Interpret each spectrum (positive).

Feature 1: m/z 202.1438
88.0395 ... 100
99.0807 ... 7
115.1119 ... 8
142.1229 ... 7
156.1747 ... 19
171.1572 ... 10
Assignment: C10H20NO3+; most likely C10H19NO3 as [M+H]+. No structure assigned. Confidence 0.96. Eluted at 3.7 min.
Ranked candidates for C10H19NO3 [M+H]+: 3-amino-5-oxodecanoic acid, CCCCCC(=O)CC(N)CC(=O)O, p=32% | not listed, p=68%
Assigned peaks: 142.1229 C8H16NO+ loss of C2H4O2 | 115.1119 C7H15O+ loss of C3H5NO2 | 99.0807 C6H11O+ | 88.0395 C3H6NO2+

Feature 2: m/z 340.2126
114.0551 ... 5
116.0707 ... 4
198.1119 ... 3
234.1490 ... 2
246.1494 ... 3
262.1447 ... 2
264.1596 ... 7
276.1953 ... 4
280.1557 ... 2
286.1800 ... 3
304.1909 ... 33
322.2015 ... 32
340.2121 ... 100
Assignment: C18H30NO5+; most likely C18H29NO5 as [M+H]+. No structure assigned. Confidence 0.96. Eluted at 3.8 min.
Assigned peaks: 340.2121 C18H30NO5+ precursor | 322.2015 C18H28NO4+ loss of H2O | 304.1909 C18H26NO3+ loss of 2 H2O | 286.1800 C18H24NO2+ loss of 3 H2O | 280.1557 C15H22NO4+ loss of C3H8O | 276.1953 C17H26NO2+ loss of CH2O2 + H2O | 264.1596 C15H22NO3+ loss of C3H8O2 | 262.1447 C15H20NO3+ loss of C3H10O2 | 246.1494 C15H20NO2+ loss of C3H10O3 | 234.1490 C14H20NO2+ | 198.1119 C10H16NO3+ | 116.0707 C5H10NO2+ | 114.0551 C5H8NO2+

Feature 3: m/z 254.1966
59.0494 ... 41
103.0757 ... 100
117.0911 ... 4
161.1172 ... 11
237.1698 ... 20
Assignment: C11H28NO5+; most likely C11H24O5 as [M+NH4]+. No structure assigned. Class: Organooxygen compounds. Confidence 0.99. Eluted at 3.8 min.
Ranked candidates for C11H24O5 [M+NH4]+: 1-[1-[2-(2-methoxyethoxy)ethoxy]propan-2-yloxy]propan-2-ol, COCCOCCOCC(C)OCC(C)O, p=9% | COCCOCCCOCCOCCOC (in silico), p=6% | COCCOCCOCC(C)OCCOC (in silico), p=3% | not listed, p=82%
Assigned peaks: 237.1698 C11H25O5+ loss of NH3 | 161.1172 C8H17O3+ loss of C3H11NO2 | 117.0911 C6H13O2+ | 103.0757 C5H11O2+ | 59.0494 C3H7O+

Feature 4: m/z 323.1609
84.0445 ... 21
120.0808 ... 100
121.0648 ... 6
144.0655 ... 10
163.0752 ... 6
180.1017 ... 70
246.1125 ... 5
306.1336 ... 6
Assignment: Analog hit: 3-amino-4-((1-methoxy-1-oxo-3-phenylpropan-2-yl)amino)-2-oxobutanoic acid pentanoyl chloride | CCCCC(=O)NC(CNC(Cc1ccccc1)C(=O)OC)C(=O)C(=O)O | [M+H]+ | delta -56.0262 | -C3H4O. 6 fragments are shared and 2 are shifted. Formula C16H22N2O5, [M+H]+. The scaffold is a hypothesis. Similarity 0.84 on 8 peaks. Eluted at 3.9 min.
Assigned peaks: 180.1017 C10H14NO2+ | 163.0752 C10H11O2+ | 144.0655 C6H10NO3+ | 121.0648 C8H9O+ | 120.0808 C8H10N+

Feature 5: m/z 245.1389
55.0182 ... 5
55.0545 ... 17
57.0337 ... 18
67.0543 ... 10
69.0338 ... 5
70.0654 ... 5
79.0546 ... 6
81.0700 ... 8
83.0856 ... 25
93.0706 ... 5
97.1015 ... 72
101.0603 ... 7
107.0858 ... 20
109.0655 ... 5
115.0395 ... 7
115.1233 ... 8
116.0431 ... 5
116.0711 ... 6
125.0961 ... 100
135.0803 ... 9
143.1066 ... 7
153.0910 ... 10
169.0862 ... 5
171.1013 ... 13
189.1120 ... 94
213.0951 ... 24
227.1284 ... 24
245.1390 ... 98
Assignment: The ion is C12H21O5+. Confidence 1.00. Eluted at 3.9 min.
Assigned peaks: 245.1390 C12H21O5+ precursor | 227.1284 C12H19O4+ loss of H2O | 189.1120 C9H17O4+ loss of C3H4O | 171.1013 C9H15O3+ loss of C3H6O2 | 169.0862 C9H13O3+ loss of C3H8O2 | 153.0910 C9H13O2+ loss of C3H8O3 | 143.1066 C8H15O2+ | 135.0803 C9H11O+ | 115.0395 C5H7O3+ | 109.0655 C7H9O+ | 107.0858 C8H11+ | 101.0603 C5H9O2+ | 97.1015 C7H13+ | 93.0706 C7H9+ | 83.0856 C6H11+ | 81.0700 C6H9+ | 79.0546 C6H7+ | 69.0338 C4H5O+ | 67.0543 C5H7+ | 57.0337 C3H5O+ | 55.0545 C4H7+ | 55.0182 C3H3O+

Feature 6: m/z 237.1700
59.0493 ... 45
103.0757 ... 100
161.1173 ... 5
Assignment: The ion is C11H25O5+. Class: Organooxygen compounds. Confidence 1.00. Possibly an in-source product of scan 3. Eluted at 3.9 min.
Assigned peaks: 161.1173 C8H17O3+ loss of C3H8O2 | 103.0757 C5H11O2+ | 59.0493 C3H7O+

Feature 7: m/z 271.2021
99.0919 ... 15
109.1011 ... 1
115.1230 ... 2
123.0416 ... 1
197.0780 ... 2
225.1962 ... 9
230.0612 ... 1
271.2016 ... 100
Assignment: C14H27N2O3+; most likely C14H26N2O3 as [M+H]+. No structure assigned. Confidence 0.84. Eluted at 3.9 min.
Assigned peaks: 271.2016 C14H27N2O3+ precursor | 225.1962 C13H25N2O+ loss of CH2O2 | 115.1230 C6H15N2+ | 109.1011 C8H13+ | 99.0919 C5H11N2+

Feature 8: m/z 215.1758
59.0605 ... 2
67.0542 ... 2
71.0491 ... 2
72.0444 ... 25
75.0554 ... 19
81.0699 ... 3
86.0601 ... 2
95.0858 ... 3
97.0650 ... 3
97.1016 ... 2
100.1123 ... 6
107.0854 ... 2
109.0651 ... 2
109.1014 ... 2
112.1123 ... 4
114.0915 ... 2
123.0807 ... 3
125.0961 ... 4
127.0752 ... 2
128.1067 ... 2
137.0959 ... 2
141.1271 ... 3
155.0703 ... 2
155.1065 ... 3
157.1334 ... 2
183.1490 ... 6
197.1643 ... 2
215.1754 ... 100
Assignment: Best ion formula, uncertain: C11H23N2O2+. Confidence 0.65. Eluted at 3.9 min.
Assigned peaks: 215.1754 C11H23N2O2+ precursor | 197.1643 C11H21N2O+ loss of H2O | 183.1490 C10H19N2O+ loss of CH4O | 157.1334 C8H17N2O+ loss of C3H6O | 155.1065 C9H15O2+ loss of C2H8N2 | 141.1271 C9H17O+ loss of C2H6N2O | 128.1067 C7H14NO+ loss of C4H9NO | 127.0752 C7H11O2+ loss of C4H12N2 | 114.0915 C6H12NO+ | 112.1123 C7H14N+ | 109.1014 C8H13+ | 109.0651 C7H9O+ | 107.0854 C8H11+ | 100.1123 C6H14N+ | 97.1016 C7H13+ | 97.0650 C6H9O+ | 95.0858 C7H11+ | 86.0601 C4H8NO+ | 81.0699 C6H9+ | 75.0554 C2H7N2O+ | 72.0444 C3H6NO+ | 71.0491 C4H7O+ | 67.0542 C5H7+ | 59.0605 C2H7N2+

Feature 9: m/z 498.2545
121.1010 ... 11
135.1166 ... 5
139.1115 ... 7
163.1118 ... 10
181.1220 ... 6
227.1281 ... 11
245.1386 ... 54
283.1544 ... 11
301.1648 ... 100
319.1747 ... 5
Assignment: C21H40NO12+; most likely C21H36O12 as [M+NH4]+. No structure assigned. Confidence 0.98. Eluted at 4.0 min.
Assigned peaks: 319.1747 C15H27O7+ | 301.1648 C15H25O6+ | 245.1386 C12H21O5+ | 227.1281 C12H19O4+ | 181.1220 C11H17O2+ | 163.1118 C11H15O+ | 139.1115 C9H15O+ | 135.1166 C10H15+

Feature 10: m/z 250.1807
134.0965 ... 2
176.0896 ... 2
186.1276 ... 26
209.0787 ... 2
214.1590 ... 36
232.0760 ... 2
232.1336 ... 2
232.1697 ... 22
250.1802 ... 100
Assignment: C15H24NO2+; most likely C15H23NO2 as [M+H]+. No structure assigned. Confidence 0.94. Eluted at 4.0 min.
Assigned peaks: 250.1802 C15H24NO2+ precursor | 232.1697 C15H22NO+ loss of H2O | 214.1590 C15H20N+ loss of 2 H2O | 186.1276 C13H16N+ loss of C2H8O2 | 134.0965 C9H12N+

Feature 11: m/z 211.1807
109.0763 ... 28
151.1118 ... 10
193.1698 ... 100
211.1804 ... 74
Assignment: C12H23N2O+; most likely C12H22N2O as [M+H]+. No structure assigned. Confidence 0.82. Eluted at 4.0 min.
Assigned peaks: 211.1804 C12H23N2O+ precursor | 193.1698 C12H21N2+ loss of H2O | 151.1118 C10H15O+ loss of C2H8N2 | 109.0763 C6H9N2+

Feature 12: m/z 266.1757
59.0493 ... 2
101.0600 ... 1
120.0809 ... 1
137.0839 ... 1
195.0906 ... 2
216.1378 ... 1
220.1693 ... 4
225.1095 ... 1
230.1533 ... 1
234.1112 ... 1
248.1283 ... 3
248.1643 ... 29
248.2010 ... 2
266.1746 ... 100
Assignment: The ion is C15H24NO3+. Confidence 0.99. Eluted at 4.0 min.
Assigned peaks: 266.1746 C15H24NO3+ precursor | 248.1643 C15H22NO2+ loss of H2O | 230.1533 C15H20NO+ loss of 2 H2O | 220.1693 C14H22NO+ loss of CH2O2 | 216.1378 C14H18NO+ loss of CH6O2 | 120.0809 C8H10N+ | 101.0600 C5H9O2+ | 59.0493 C3H7O+

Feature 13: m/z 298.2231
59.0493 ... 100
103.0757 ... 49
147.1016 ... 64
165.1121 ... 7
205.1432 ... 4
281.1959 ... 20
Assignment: C13H32NO6+; most likely C13H28O6 as [M+NH4]+. No structure assigned. Class: Organooxygen compounds. Confidence 0.97. Eluted at 4.1 min.
Ranked candidates for C13H28O6 [M+NH4]+: COCCOCCCOCCOCCOCCOC (in silico), p=9% | OCCCOCCCOCCCOCCOCCO (in silico), p=3% | not listed, p=88%
Assigned peaks: 281.1959 C13H29O6+ loss of NH3 | 205.1432 C10H21O4+ loss of C3H11NO2 | 165.1121 C7H17O4+ | 147.1016 C7H15O3+ | 103.0757 C5H11O2+ | 59.0493 C3H7O+

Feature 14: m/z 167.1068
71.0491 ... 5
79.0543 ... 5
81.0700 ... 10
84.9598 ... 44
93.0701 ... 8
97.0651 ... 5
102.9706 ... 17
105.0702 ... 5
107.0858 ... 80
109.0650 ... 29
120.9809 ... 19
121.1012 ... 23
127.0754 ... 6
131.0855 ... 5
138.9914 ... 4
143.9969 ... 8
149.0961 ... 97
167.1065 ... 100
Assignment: The ion is C10H15O2+. May be an in-source fragment. Confidence 1.00. Eluted at 4.1 min.
Assigned peaks: 167.1065 C10H15O2+ precursor | 149.0961 C10H13O+ loss of H2O | 131.0855 C10H11+ loss of 2 H2O | 127.0754 C7H11O2+ loss of C3H4 | 109.0650 C7H9O+ loss of C3H6O | 107.0858 C8H11+ loss of C2H4O2 | 105.0702 C8H9+ loss of C2H6O2 | 97.0651 C6H9O+ loss of C4H6O | 93.0701 C7H9+ loss of C3H6O2 | 81.0700 C6H9+ loss of C4H6O2 | 79.0543 C6H7+ loss of C4H8O2 | 71.0491 C4H7O+ loss of C6H8O

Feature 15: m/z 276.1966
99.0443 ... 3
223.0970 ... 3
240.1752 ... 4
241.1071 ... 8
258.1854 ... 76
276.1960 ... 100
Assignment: C17H26NO2+; most likely C17H25NO2 as [M+H]+. No structure assigned. Confidence 0.82. Eluted at 4.2 min.
Assigned peaks: 276.1960 C17H26NO2+ precursor | 258.1854 C17H24NO+ loss of H2O | 240.1752 C17H22N+ loss of 2 H2O | 99.0443 C5H7O2+

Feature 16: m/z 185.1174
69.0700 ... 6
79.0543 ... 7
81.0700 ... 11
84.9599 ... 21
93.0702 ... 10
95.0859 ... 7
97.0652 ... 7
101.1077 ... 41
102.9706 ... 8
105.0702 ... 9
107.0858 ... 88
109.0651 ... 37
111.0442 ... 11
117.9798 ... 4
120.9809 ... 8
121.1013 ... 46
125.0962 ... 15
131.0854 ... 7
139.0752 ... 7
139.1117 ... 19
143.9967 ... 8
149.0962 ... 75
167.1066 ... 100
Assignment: The ion is C10H17O3+. Confidence 1.00. Eluted at 4.2 min.
Assigned peaks: 167.1066 C10H15O2+ loss of H2O | 149.0962 C10H13O+ loss of 2 H2O | 139.1117 C9H15O+ loss of CH2O2 | 139.0752 C8H11O2+ loss of C2H6O | 131.0854 C10H11+ loss of 3 H2O | 111.0442 C6H7O2+ loss of C4H10O | 109.0651 C7H9O+ loss of C3H8O2 | 107.0858 C8H11+ loss of C2H6O3 | 105.0702 C8H9+ loss of C2H8O3 | 97.0652 C6H9O+ loss of C4H8O2 | 95.0859 C7H11+ loss of C3H6O3 | 93.0702 C7H9+ loss of C3H8O3 | 81.0700 C6H9+ | 79.0543 C6H7+ | 69.0700 C5H9+

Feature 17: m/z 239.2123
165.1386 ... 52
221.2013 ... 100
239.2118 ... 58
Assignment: C14H27N2O+; most likely C14H26N2O as [M+H]+. No structure assigned. Confidence 0.86. Eluted at 4.2 min.
Assigned peaks: 239.2118 C14H27N2O+ precursor | 221.2013 C14H25N2+ loss of H2O | 165.1386 C10H17N2+ loss of C4H10O

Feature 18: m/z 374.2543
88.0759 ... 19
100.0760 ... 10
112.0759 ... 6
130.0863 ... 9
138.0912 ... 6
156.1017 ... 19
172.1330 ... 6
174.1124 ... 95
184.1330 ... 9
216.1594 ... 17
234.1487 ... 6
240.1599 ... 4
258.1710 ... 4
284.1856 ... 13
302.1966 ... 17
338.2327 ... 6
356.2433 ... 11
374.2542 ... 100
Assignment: C19H36NO6+; most likely C19H35NO6 as [M+H]+. No structure assigned. Confidence 0.81. Eluted at 4.2 min.
Assigned peaks: 374.2542 C19H36NO6+ precursor | 356.2433 C19H34NO5+ loss of H2O | 338.2327 C19H32NO4+ loss of 2 H2O | 302.1966 C15H28NO5+ loss of C4H8O | 284.1856 C15H26NO4+ loss of C4H10O2 | 258.1710 C13H24NO4+ | 240.1599 C13H22NO3+ | 216.1594 C11H22NO3+ | 184.1330 C10H18NO2+ | 174.1124 C8H16NO3+ | 172.1330 C9H18NO2+ | 156.1017 C8H14NO2+ | 138.0912 C8H12NO+ | 130.0863 C6H12NO2+ | 112.0759 C6H10NO+ | 100.0760 C5H10NO+ | 88.0759 C4H10NO+

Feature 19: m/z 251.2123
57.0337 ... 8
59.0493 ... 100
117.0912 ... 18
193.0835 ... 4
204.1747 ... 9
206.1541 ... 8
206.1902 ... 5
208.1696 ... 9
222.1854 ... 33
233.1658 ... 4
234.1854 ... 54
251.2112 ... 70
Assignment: The ion is C15H27N2O+. Confidence 0.95. Eluted at 4.3 min.
Assigned peaks: 251.2112 C15H27N2O+ precursor | 234.1854 C15H24NO+ loss of NH3 | 222.1854 C14H24NO+ loss of CH3N | 208.1696 C13H22NO+ loss of C2H5N | 206.1902 C14H24N+ loss of CH3NO | 206.1541 C13H20NO+ loss of C2H7N | 204.1747 C14H22N+ loss of CH5NO | 59.0493 C3H7O+ | 57.0337 C3H5O+

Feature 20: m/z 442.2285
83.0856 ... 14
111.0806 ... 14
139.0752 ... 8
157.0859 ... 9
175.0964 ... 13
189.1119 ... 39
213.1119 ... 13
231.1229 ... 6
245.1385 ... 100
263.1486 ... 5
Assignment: C18H36NO11+; most likely C18H32O11 as [M+NH4]+. No structure assigned. Confidence 0.99. Eluted at 4.3 min.
Assigned peaks: 263.1486 C12H23O6+ | 245.1385 C12H21O5+ | 231.1229 C11H19O5+ | 213.1119 C11H17O4+ | 189.1119 C9H17O4+ | 175.0964 C8H15O4+ | 157.0859 C8H13O3+ | 139.0752 C8H11O2+ | 111.0806 C7H11O+ | 83.0856 C6H11+

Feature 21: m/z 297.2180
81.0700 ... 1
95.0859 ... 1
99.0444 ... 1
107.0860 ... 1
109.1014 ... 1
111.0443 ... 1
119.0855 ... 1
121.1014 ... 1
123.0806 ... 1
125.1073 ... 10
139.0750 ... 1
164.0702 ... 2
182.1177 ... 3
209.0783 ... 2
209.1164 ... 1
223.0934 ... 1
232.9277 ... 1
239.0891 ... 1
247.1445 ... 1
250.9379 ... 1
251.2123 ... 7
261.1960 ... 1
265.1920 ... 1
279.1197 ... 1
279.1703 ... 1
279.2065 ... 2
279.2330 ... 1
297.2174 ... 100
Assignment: C16H29N2O3+; most likely C16H28N2O3 as [M+H]+. No structure assigned. Confidence 0.78. Eluted at 4.3 min.
Assigned peaks: 297.2174 C16H29N2O3+ precursor | 279.2065 C16H27N2O2+ loss of H2O | 265.1920 C15H25N2O2+ loss of CH4O | 261.1960 C16H25N2O+ loss of 2 H2O | 251.2123 C15H27N2O+ loss of CH2O2 | 182.1177 C10H16NO2+ | 139.0750 C8H11O2+ | 119.0855 C9H11+ | 111.0443 C6H7O2+ | 109.1014 C8H13+ | 107.0860 C8H11+ | 99.0444 C5H7O2+ | 95.0859 C7H11+ | 81.0700 C6H9+

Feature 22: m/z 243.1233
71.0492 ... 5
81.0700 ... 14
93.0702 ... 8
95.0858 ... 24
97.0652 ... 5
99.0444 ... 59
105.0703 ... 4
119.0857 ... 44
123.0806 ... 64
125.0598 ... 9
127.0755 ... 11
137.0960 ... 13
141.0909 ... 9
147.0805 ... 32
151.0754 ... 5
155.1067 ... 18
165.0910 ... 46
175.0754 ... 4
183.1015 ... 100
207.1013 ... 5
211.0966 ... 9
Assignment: C12H19O5+; most likely C12H18O5 as [M+H]+. No structure assigned. Confidence 0.87. Eluted at 4.3 min.
Assigned peaks: 211.0966 C11H15O4+ loss of CH4O | 207.1013 C12H15O3+ loss of 2 H2O | 183.1015 C10H15O3+ loss of C2H4O2 | 175.0754 C11H11O2+ loss of CH8O3 | 165.0910 C10H13O2+ loss of C2H6O3 | 155.1067 C9H15O2+ loss of C3H4O3 | 151.0754 C9H11O2+ loss of C3H8O3 | 147.0805 C10H11O+ loss of C2H8O4 | 141.0909 C8H13O2+ | 127.0755 C7H11O2+ | 125.0598 C7H9O2+ | 119.0857 C9H11+ | 105.0703 C8H9+ | 99.0444 C5H7O2+ | 97.0652 C6H9O+ | 95.0858 C7H11+ | 93.0702 C7H9+ | 81.0700 C6H9+ | 71.0492 C4H7O+

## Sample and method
Listed for the study as a whole: environmental samples, Synechococcus
Instrument: Q Exactive
Study design: An interlaboratory ring trial of non-targeted LC-MS/MS for dissolved organic matter. Seawater DOM extract was mixed with different proportions of Synechococcus algal extract and compared with an algae-only sample and a process blank with standards.
Material: Synechococcus algae extract only
Method: positive mode, Q Exactive, MS2 DDA
Title: DOM LCMS Interlab Ring Trial - Lab 2
Repository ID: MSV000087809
